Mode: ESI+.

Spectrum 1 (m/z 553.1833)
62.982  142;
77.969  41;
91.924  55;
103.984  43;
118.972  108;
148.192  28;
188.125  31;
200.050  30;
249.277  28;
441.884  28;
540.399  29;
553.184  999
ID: Unassigned. It comes off at 5.7 min.

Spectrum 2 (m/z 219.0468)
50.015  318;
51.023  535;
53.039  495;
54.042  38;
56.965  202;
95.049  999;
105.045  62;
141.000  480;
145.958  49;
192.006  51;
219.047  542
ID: Best structure, with high confidence: Diphenylsulfone, O=S(=O)(c1ccccc1)c1ccccc1 (C12H10O2S, [M+H]+). Estimated probability 0.92. It comes off at 5.7 min.
Peak formulas, by exact mass: 219.047: precursor; 141.000: C6H5O2S+ (*S(=O)(=O)c1ccccc1); 95.049: C6H7O+; 53.039: C4H5+; 51.023: C4H3+; 50.015: C4H2+•
Structure candidates for C12H10O2S [M+H]+, most likely first: Diphenylsulfone, O=S(=O)(c1ccccc1)c1ccccc1, p=0.92; not listed, p=0.08

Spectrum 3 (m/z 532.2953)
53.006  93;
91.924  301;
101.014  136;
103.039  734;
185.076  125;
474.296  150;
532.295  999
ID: Unknown. It comes off at 5.7 min.

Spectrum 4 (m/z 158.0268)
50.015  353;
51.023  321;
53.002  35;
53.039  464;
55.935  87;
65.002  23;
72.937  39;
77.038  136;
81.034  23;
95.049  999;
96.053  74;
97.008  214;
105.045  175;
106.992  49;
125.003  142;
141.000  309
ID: Level 3: C6H7NO2S | [M+H]+ | Benzenesulfonamide or isomer | NS(=O)(=O)c1ccccc1. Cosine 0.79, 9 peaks. It comes off at 5.8 min.
Peak formulas, by exact mass: 95.049: C6H7O+; 81.034: C5H5O+; 77.038: C6H5+; 65.002: C4HO+; 53.039: C4H5+; 51.023: C4H3+; 50.015: C4H2+•

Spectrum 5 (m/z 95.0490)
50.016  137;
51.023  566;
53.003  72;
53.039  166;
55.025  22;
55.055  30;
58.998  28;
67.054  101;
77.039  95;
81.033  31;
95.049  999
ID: Ion formula C6H7O+; adduct and structure open. Likely class: Phenols. Estimated probability 1.00. It comes off at 5.8 min.
Peak formulas, by exact mass: 95.049: precursor; 81.033: C5H5O+; 77.039: C6H5+; 67.054: C5H7+; 53.039: C4H5+; 53.003: C3HO+; 51.023: C4H3+; 50.016: C4H2+•

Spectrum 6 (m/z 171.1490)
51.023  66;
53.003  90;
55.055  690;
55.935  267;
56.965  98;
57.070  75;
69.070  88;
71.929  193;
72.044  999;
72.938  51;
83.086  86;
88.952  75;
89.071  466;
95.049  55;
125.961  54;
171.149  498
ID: C9H19N2O+; most likely C9H18N2O as [M+H]+. No structure assigned. Estimated probability 0.94. It comes off at 5.9 min.
Peak formulas, by exact mass: 171.149: precursor; 89.071: C3H9N2O+; 83.086: C6H11+; 72.044: C3H6NO+; 69.070: C5H9+; 57.070: C4H9+; 55.055: C4H7+; 53.003: C3HO+; 51.023: C4H3+
Structure candidates for C9H18N2O [M+H]+, most likely first: 3-Cyclohexyl-1,1-dimethylurea, CN(C)C(=O)NC1CCCCC1, p=0.30; N,N,4,4,6-pentamethyl-5,6-dihydro-1,3-oxazin-2-amine, CC1CC(C)(C)N=C(N(C)C)O1, p=0.03; not listed, p=0.67

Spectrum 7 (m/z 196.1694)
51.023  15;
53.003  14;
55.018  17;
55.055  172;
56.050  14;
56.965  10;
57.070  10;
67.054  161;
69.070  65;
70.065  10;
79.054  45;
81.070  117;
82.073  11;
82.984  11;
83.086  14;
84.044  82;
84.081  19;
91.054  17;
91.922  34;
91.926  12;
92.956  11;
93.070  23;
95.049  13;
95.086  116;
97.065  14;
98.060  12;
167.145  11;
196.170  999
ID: C12H22NO+; most likely C12H21NO as [M+H]+. No structure assigned. Estimated probability 0.74. It comes off at 5.9 min.
Peak formulas, by exact mass: 196.170: precursor; 98.060: C5H8NO+; 97.065: C6H9O+; 95.086: C7H11+; 95.049: C6H7O+; 93.070: C7H9+; 91.054: C7H7+; 84.081: C5H10N+; 84.044: C4H6NO+; 83.086: C6H11+; 81.070: C6H9+; 79.054: C6H7+; 70.065: C4H8N+; 69.070: C5H9+; 67.054: C5H7+; 57.070: C4H9+; 56.050: C3H6N+; 55.055: C4H7+; 55.018: C3H3O+; 53.003: C3HO+; 51.023: C4H3+
Structure candidates for C12H21NO [M+H]+, most likely first: 5-[(E)-oct-1-enyl]pyrrolidin-2-one, CCCCCCC=CC1CCC(=O)N1, p=0.16; not listed, p=0.84

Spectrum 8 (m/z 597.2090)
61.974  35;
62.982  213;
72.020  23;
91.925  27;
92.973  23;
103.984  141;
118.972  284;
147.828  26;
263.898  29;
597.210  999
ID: Unassigned. It comes off at 5.9 min.

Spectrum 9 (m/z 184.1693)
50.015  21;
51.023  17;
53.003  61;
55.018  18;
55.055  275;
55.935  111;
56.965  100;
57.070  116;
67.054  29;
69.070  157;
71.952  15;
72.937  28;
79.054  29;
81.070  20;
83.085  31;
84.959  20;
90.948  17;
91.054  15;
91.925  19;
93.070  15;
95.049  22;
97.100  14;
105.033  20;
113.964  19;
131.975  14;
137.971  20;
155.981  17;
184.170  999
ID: Ion formula C11H22NO+; adduct and structure open. Estimated probability 0.98. It comes off at 6.0 min.
Peak formulas, by exact mass: 184.170: precursor; 97.100: C7H13+; 95.049: C6H7O+; 93.070: C7H9+; 91.054: C7H7+; 83.085: C6H11+; 81.070: C6H9+; 79.054: C6H7+; 69.070: C5H9+; 67.054: C5H7+; 57.070: C4H9+; 55.055: C4H7+; 55.018: C3H3O+; 53.003: C3HO+; 51.023: C4H3+

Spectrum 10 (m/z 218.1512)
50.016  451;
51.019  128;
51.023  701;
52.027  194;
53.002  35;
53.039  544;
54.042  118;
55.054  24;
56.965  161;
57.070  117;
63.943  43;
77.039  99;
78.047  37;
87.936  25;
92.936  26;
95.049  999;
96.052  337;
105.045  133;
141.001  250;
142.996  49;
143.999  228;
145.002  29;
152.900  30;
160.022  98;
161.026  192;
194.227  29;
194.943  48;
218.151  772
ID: Ion formula C12H21NNaO+; adduct and structure open. Another ion of the same compound would help confirm this. Estimated probability 0.97. It comes off at 6.1 min.
Peak formulas, by exact mass: 218.151: precursor; 95.049: C6H7O+; 77.039: C6H5+; 57.070: C4H9+; 53.039: C4H5+; 51.023: C4H3+; 50.016: C4H2+•

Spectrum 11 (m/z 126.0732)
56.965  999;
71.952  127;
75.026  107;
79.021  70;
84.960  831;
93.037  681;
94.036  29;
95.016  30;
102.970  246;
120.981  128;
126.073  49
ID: Unassigned. It comes off at 6.1 min.

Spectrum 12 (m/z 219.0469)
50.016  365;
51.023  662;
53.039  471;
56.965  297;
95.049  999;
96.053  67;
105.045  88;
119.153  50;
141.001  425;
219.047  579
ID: Best structure, with high confidence: Diphenylsulfone, O=S(=O)(c1ccccc1)c1ccccc1 (C12H10O2S, [M+H]+). Likely class: Benzene and substituted derivatives. Estimated probability 0.93. It comes off at 6.1 min.
Peak formulas, by exact mass: 219.047: precursor; 141.001: C6H5O2S+ (*S(=O)(=O)c1ccccc1); 95.049: C6H7O+; 53.039: C4H5+; 51.023: C4H3+; 50.016: C4H2+•
Structure candidates for C12H10O2S [M+H]+, most likely first: Diphenylsulfone, O=S(=O)(c1ccccc1)c1ccccc1, p=0.93; not listed, p=0.07

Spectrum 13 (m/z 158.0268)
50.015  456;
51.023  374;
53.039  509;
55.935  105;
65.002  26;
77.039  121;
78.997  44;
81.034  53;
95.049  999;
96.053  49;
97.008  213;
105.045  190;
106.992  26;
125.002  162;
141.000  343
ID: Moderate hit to Benzenesulfonamide, NS(=O)(=O)c1ccccc1; C6H7NO2S as [M+H]+. The formula is firmer than the structure. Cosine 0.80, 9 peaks. It comes off at 6.2 min.
Peak formulas, by exact mass: 95.049: C6H7O+; 81.034: C5H5O+; 77.039: C6H5+; 65.002: C4HO+; 53.039: C4H5+; 51.023: C4H3+; 50.015: C4H2+•

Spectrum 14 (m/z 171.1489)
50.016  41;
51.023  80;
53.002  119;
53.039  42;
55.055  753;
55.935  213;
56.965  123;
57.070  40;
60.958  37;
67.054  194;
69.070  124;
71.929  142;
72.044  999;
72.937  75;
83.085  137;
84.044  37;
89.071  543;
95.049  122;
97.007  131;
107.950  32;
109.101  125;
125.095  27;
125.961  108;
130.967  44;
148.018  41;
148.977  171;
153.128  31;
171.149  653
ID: C9H19N2O+; most likely C9H18N2O as [M+H]+. No structure assigned. Estimated probability 0.95. It comes off at 6.3 min.
Peak formulas, by exact mass: 171.149: precursor; 109.101: C8H13+; 89.071: C3H9N2O+; 83.085: C6H11+; 72.044: C3H6NO+; 69.070: C5H9+; 67.054: C5H7+; 55.055: C4H7+; 53.039: C4H5+; 53.002: C3HO+; 51.023: C4H3+
Structure candidates for C9H18N2O [M+H]+, most likely first: 3-Cyclohexyl-1,1-dimethylurea, CN(C)C(=O)NC1CCCCC1, p=0.31; N,N,4,4,6-pentamethyl-5,6-dihydro-1,3-oxazin-2-amine, CC1CC(C)(C)N=C(N(C)C)O1, p=0.03; not listed, p=0.66

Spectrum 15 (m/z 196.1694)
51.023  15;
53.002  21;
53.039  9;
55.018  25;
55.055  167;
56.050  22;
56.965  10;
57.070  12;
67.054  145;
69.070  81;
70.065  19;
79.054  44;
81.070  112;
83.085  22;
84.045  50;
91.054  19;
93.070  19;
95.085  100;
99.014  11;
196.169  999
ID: C12H22NO+; most likely C12H21NO as [M+H]+. No structure assigned. Estimated probability 0.75. It comes off at 6.3 min.
Peak formulas, by exact mass: 196.169: precursor; 95.085: C7H11+; 93.070: C7H9+; 91.054: C7H7+; 84.045: C4H6NO+; 83.085: C6H11+; 81.070: C6H9+; 79.054: C6H7+; 70.065: C4H8N+; 69.070: C5H9+; 67.054: C5H7+; 57.070: C4H9+; 56.050: C3H6N+; 55.055: C4H7+; 55.018: C3H3O+; 53.039: C4H5+; 53.002: C3HO+; 51.023: C4H3+
Structure candidates for C12H21NO [M+H]+, most likely first: 5-[(E)-oct-1-enyl]pyrrolidin-2-one, CCCCCCC=CC1CCC(=O)N1, p=0.17; not listed, p=0.83

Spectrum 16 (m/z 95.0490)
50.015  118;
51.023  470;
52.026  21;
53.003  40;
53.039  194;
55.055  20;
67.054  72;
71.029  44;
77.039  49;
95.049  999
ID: Ion formula C6H7O+; adduct and structure open. Estimated probability 1.00. It comes off at 6.3 min.
Peak formulas, by exact mass: 95.049: precursor; 77.039: C6H5+; 67.054: C5H7+; 53.039: C4H5+; 53.003: C3HO+; 51.023: C4H3+; 50.015: C4H2+•

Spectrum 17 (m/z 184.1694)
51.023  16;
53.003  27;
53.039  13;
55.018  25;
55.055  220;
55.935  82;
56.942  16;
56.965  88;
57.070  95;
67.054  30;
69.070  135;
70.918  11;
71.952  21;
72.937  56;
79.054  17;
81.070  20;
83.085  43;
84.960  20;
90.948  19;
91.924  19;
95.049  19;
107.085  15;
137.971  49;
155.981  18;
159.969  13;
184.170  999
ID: Ion formula C11H22NO+; adduct and structure open. Estimated probability 0.98. It comes off at 6.4 min.
Peak formulas, by exact mass: 184.170: precursor; 107.085: C8H11+; 95.049: C6H7O+; 83.085: C6H11+; 81.070: C6H9+; 79.054: C6H7+; 69.070: C5H9+; 67.054: C5H7+; 57.070: C4H9+; 55.055: C4H7+; 55.018: C3H3O+; 53.039: C4H5+; 53.003: C3HO+; 51.023: C4H3+

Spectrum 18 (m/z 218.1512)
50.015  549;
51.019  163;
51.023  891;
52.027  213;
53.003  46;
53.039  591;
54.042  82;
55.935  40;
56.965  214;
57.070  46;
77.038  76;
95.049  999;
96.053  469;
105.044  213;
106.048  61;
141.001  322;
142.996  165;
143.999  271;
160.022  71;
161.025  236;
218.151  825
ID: Ion formula C12H21NNaO+; adduct and structure open. Another ion of the same compound would help confirm this. Estimated probability 0.97. It comes off at 6.5 min.
Peak formulas, by exact mass: 218.151: precursor; 95.049: C6H7O+; 77.038: C6H5+; 57.070: C4H9+; 53.039: C4H5+; 53.003: C3HO+; 51.023: C4H3+; 50.015: C4H2+•

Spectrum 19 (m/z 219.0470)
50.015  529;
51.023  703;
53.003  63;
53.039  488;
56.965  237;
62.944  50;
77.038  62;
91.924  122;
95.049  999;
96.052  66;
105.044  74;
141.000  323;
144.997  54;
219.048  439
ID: Best structure, with high confidence: Diphenylsulfone, O=S(=O)(c1ccccc1)c1ccccc1 (C12H10O2S, [M+H]+). Likely class: Benzene and substituted derivatives. Estimated probability 0.93. It comes off at 6.5 min.
Peak formulas, by exact mass: 219.048: precursor; 141.000: C6H5O2S+ (*S(=O)(=O)c1ccccc1); 95.049: C6H7O+; 77.038: C6H5+ phenyl; 53.039: C4H5+; 53.003: C3HO+; 51.023: C4H3+; 50.015: C4H2+•
Structure candidates for C12H10O2S [M+H]+, most likely first: Diphenylsulfone, O=S(=O)(c1ccccc1)c1ccccc1, p=0.93; not listed, p=0.07

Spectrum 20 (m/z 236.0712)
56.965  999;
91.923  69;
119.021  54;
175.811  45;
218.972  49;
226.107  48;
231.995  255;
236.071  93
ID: Unassigned. It comes off at 6.6 min.

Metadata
Sample origin: Homo sapiens
MS platform: Q Exactive
Clinical group: first episode psychosis
Material: plasma
Dataset: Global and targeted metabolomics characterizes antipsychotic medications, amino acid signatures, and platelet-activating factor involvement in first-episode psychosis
